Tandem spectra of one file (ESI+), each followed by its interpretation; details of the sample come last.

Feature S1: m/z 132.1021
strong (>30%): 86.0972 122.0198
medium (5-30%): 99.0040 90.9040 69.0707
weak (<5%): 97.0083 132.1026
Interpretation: Likely formula C6H13NO2 ([M+H]+, ion C6H14NO2+). tR 1.8 min.
Structure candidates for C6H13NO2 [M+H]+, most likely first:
  Leucine, CC(C)CC(N)C(=O)O: 0.25
  Isoleucine, CCC(C)C(N)C(=O)O: 0.13
  Norleucine, CCCCC(N)C(=O)O: 0.03
  not listed: 0.59
Assigned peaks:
  132.1026: C6H14NO2+ precursor
  86.0972: C5H12N+ (CH2O2 lost)
  69.0707: C5H9+ (CH5NO2 lost)

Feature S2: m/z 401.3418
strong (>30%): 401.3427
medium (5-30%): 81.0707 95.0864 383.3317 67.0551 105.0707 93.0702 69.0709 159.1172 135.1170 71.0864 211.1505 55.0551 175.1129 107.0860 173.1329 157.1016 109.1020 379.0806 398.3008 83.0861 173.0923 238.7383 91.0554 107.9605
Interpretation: Ion formula C27H45O2+; adduct and structure open. tR 1.8 min.
Assigned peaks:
  401.3427: C27H45O2+ precursor
  383.3317: C27H43O+ (H2O lost)
  211.1505: C16H19+
  175.1129: C12H15O+
  173.1329: C13H17+
  159.1172: C12H15+
  157.1016: C12H13+
  135.1170: C10H15+
  109.1020: C8H13+
  107.0860: C8H11+
  105.0707: C8H9+
  95.0864: C7H11+
  93.0702: C7H9+
  91.0554: C7H7+
  83.0861: C6H11+
  81.0707: C6H9+
  71.0864: C5H11+
  69.0709: C5H9+
  67.0551: C5H7+
  55.0551: C4H7+

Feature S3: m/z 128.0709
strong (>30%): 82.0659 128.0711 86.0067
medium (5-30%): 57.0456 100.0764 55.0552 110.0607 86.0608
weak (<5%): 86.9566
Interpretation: Ion formula C6H10NO2+; adduct and structure open. tR 1.8 min.
Assigned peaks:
  128.0711: C6H10NO2+ precursor
  110.0607: C6H8NO+ (H2O lost)
  100.0764: C5H10NO+ (CO lost)
  86.0608: C4H8NO+ (C2H2O lost)
  82.0659: C5H8N+ (CH2O2 lost)
  55.0552: C4H7+ (C2H3NO2 lost)

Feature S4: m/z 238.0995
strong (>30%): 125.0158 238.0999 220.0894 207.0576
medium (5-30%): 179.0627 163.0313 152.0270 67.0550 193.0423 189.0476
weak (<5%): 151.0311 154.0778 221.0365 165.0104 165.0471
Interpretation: Neutral formula C13H16ClNO ([M+H]+); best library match Ketamine, SMILES c1ccc(C2(NC)CCCCC2=O)c(Cl)c1. tR 1.8 min.
Assigned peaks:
  238.0999: C13H17ClNO+ precursor
  220.0894: C13H15ClN+ (H2O lost)
  207.0576: C12H12ClO+ (CH5N lost)
  189.0476: C12H10Cl+ (CH7NO lost)
  179.0627: C11H12Cl+ (C2H5NO lost)
  165.0471: C10H10Cl+ (C3H7NO lost)
  165.0104: C9H6ClO+ (C4H11N lost)
  163.0313: C10H8Cl+ (C3H9NO lost)
  152.0270: C8H7ClN+ (C5H10O lost)
  151.0311: C9H8Cl+ (C4H9NO lost)
  125.0158: C7H6Cl+ chlorobenzyl
  67.0550: C5H7+

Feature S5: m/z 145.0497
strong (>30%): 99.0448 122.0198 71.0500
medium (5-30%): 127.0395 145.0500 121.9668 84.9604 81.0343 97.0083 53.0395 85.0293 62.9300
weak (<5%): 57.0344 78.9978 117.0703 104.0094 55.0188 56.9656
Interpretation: Ion formula C6H9O4+; adduct and structure open. tR 1.8 min.
Assigned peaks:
  145.0500: C6H9O4+ precursor
  127.0395: C6H7O3+ (H2O lost)
  99.0448: C5H7O2+ (CH2O2 lost)
  85.0293: C4H5O2+ (C2H4O2 lost)
  81.0343: C5H5O+ (CH2O2 + H2O lost)
  71.0500: C4H7O+ (C2H2O3 lost)
  57.0344: C3H5O+ (C3H4O3 lost)
  53.0395: C4H5+ (C2H4O4 lost)

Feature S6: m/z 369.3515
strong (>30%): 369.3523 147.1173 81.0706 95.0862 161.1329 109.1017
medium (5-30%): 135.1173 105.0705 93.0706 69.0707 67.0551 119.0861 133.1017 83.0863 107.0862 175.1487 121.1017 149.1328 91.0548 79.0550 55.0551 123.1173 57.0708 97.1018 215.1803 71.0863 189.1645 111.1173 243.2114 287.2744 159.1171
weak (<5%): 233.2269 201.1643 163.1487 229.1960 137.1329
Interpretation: Ion formula C27H45+; adduct and structure open. tR 1.8 min.
Assigned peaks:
  369.3523: C27H45+ precursor
  287.2744: C21H35+ (C6H10 lost)
  243.2114: C18H27+
  233.2269: C17H29+
  229.1960: C17H25+
  215.1803: C16H23+
  201.1643: C15H21+
  189.1645: C14H21+
  175.1487: C13H19+
  163.1487: C12H19+
  161.1329: C12H17+
  159.1171: C12H15+
  149.1328: C11H17+
  147.1173: C11H15+
  137.1329: C10H17+
  135.1173: C10H15+
  133.1017: C10H13+
  123.1173: C9H15+
  121.1017: C9H13+
  119.0861: C9H11+
  111.1173: C8H15+
  109.1017: C8H13+
  107.0862: C8H11+
  105.0705: C8H9+
  97.1018: C7H13+
  95.0862: C7H11+
  93.0706: C7H9+
  91.0548: C7H7+
  83.0863: C6H11+
  81.0706: C6H9+
  79.0550: C6H7+
  71.0863: C5H11+
  69.0707: C5H9+
  67.0551: C5H7+
  57.0708: C4H9+
  55.0551: C4H7+

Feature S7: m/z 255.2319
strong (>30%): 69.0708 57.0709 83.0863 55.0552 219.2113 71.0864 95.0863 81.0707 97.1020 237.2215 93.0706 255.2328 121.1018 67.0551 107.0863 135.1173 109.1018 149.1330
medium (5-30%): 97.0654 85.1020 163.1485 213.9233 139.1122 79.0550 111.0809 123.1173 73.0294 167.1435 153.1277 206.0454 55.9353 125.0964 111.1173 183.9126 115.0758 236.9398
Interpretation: Ion formula C16H31O2+; adduct and structure open. tR 1.8 min.
Assigned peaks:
  255.2328: C16H31O2+ precursor
  219.2113: C16H27+ (2 H2O lost)
  167.1435: C11H19O+ (C5H12O lost)
  153.1277: C10H17O+
  139.1122: C9H15O+
  135.1173: C10H15+
  125.0964: C8H13O+
  123.1173: C9H15+
  121.1018: C9H13+
  115.0758: C6H11O2+
  111.1173: C8H15+
  111.0809: C7H11O+
  109.1018: C8H13+
  107.0863: C8H11+
  97.1020: C7H13+
  97.0654: C6H9O+
  95.0863: C7H11+
  93.0706: C7H9+
  85.1020: C6H13+
  83.0863: C6H11+
  81.0707: C6H9+
  79.0550: C6H7+
  73.0294: C3H5O2+
  71.0864: C5H11+
  69.0708: C5H9+
  67.0551: C5H7+
  57.0709: C4H9+
  55.0552: C4H7+

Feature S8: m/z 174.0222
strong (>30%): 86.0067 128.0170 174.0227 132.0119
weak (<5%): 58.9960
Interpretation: Likely formula C6H7NO3S ([M+H]+, ion C6H8NO3S+). tR 1.8 min.
Structure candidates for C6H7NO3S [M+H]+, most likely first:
  CC(=O)C1=NC(C(=O)O)CS1 (in silico): 0.21
  7-oxo-4-thia-1-azabicyclo[3.2.0]heptane-2-carboxylic acid, O=C(O)C1CSC2CC(=O)N21: 0.07
  not listed: 0.72
Assigned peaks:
  174.0227: C6H8NO3S+ precursor
  132.0119: C4H6NO2S+ (C2H2O lost)
  128.0170: C5H6NOS+ (CH2O2 lost)
  86.0067: C3H4NS+ (C3H4O3 lost)
  58.9960: C2H3S+

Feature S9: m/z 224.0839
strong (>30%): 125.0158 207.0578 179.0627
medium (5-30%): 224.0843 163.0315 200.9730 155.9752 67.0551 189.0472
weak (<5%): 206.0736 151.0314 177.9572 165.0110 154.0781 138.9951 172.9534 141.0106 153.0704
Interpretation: Ion formula C12H15ClNO+; adduct and structure open. tR 1.9 min.
Assigned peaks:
  224.0843: C12H15ClNO+ precursor
  207.0578: C12H12ClO+ (NH3 lost)
  206.0736: C12H13ClN+ (H2O lost)
  189.0472: C12H10Cl+ (H2O + NH3 lost)
  179.0627: C11H12Cl+ (CH3NO lost)
  165.0110: C9H6ClO+ (C3H9N lost)
  163.0315: C10H8Cl+ (C2H7NO lost)
  151.0314: C9H8Cl+ (C3H7NO lost)
  125.0158: C7H6Cl+ (C5H9NO lost)
  67.0551: C5H7+

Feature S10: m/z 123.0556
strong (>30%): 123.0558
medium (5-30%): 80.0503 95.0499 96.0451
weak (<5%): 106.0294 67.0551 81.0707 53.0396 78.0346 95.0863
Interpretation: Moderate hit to Nicotinamide, N=C(O)c1cccnc1; C6H6N2O as [M+H]+. The formula is firmer than the structure. Ambiguous: Isonicotinamide (NC(=O)c1ccncc1) fits too. tR 1.9 min.
Assigned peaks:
  123.0558: C6H7N2O+ precursor
  106.0294: C6H4NO+ (NH3 lost)
  96.0451: C5H6NO+ (HCN lost)
  80.0503: C5H6N+ (HNCO lost)
  78.0346: C5H4N+ (CH3NO lost)
  53.0396: C4H5+ (C2H2N2O lost)

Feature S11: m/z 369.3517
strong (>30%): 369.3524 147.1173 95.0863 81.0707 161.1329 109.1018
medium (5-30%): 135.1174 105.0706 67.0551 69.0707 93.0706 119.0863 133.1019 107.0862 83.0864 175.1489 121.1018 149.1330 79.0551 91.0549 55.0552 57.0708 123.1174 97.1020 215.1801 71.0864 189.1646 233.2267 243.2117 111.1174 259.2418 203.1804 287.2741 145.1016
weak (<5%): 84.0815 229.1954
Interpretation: Precursor ion composition C27H45+; no structure assigned. tR 2.0 min.
Assigned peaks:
  369.3524: C27H45+ precursor
  287.2741: C21H35+ (C6H10 lost)
  243.2117: C18H27+
  233.2267: C17H29+
  229.1954: C17H25+
  215.1801: C16H23+
  203.1804: C15H23+
  189.1646: C14H21+
  175.1489: C13H19+
  161.1329: C12H17+
  149.1330: C11H17+
  147.1173: C11H15+
  145.1016: C11H13+
  135.1174: C10H15+
  133.1019: C10H13+
  123.1174: C9H15+
  121.1018: C9H13+
  119.0863: C9H11+
  111.1174: C8H15+
  109.1018: C8H13+
  107.0862: C8H11+
  105.0706: C8H9+
  97.1020: C7H13+
  95.0863: C7H11+
  93.0706: C7H9+
  91.0549: C7H7+
  83.0864: C6H11+
  81.0707: C6H9+
  79.0551: C6H7+
  71.0864: C5H11+
  69.0707: C5H9+
  67.0551: C5H7+
  57.0708: C4H9+
  55.0552: C4H7+

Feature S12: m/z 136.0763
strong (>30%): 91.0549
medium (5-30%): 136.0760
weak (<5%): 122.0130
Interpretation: Ion formula C8H10NO+; adduct and structure open. tR 2.2 min.
Assigned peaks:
  136.0760: C8H10NO+ precursor
  91.0549: C7H7+ (CH3NO lost)

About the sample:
Source: Mus musculus
MS platform: Q Exactive Plus
Latitude and longitude as deposited: 35.19 N, 97.44 W
Method: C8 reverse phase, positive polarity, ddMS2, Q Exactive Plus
Material: lung tissue
Health: healthy
Treatment: uninfected control
Extract: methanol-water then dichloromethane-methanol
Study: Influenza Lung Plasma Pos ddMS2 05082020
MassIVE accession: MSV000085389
